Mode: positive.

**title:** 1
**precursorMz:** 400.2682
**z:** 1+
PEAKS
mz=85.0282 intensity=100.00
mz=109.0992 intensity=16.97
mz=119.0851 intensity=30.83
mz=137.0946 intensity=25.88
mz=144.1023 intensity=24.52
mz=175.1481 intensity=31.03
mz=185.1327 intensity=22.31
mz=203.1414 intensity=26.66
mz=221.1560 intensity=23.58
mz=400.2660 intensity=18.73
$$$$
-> Fragments are those of a acylcarnitine. Mass fits CAR 14:2;O2, C21H37NO6, as [M+H]+. RT = 298 s.
Fragment ions: 85.0282 = C4H5O2+; 119.0851 = C9H11+; 144.1023 = C7H14NO2+; 175.1481 = C13H19+; 185.1327 = C14H17+; 400.2660 = C21H38NO6+ precursor

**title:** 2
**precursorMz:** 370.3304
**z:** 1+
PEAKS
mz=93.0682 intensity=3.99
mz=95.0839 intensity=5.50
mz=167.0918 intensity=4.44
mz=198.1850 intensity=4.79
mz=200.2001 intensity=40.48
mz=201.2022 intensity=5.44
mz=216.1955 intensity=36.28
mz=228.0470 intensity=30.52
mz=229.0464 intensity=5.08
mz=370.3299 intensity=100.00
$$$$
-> The ion is C22H44NO3+. RT = 304 s.
Fragment ions: 198.1850 = C12H24NO+; 200.2001 = C12H26NO+; 216.1955 = C12H26NO2+; 370.3299 = C22H44NO3+ precursor

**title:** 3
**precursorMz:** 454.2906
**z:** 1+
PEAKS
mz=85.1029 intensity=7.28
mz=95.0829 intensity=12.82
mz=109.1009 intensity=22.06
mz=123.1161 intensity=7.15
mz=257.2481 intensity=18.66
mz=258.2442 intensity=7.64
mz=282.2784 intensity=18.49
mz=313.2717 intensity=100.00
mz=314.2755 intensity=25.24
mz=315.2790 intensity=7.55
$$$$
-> Level 3: LPE 16:0 | C21H44NO7P | [M+H]+. RT = 389 s.
Fragment ions: 109.1009 = C8H13+; 123.1161 = C9H15+; 257.2481 = C16H33O2+; 282.2784 = C18H36NO+

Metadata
Species: Mus musculus
Mass spectrometer: maXis
Preparation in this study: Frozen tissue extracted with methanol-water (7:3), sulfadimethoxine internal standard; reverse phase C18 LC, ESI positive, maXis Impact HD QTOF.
Sample metadata: treatment: gavage of Glycocholic acid; method: C18 reverse phase, ESI positive, maXis Impact HD; extract: methanol-water (7:3); material: colon; health: healthy; background: antibiotic treated (ampicillin, vancomycin, neomycin, metronidazole)
Title: Antibiotic Mice All Tissue
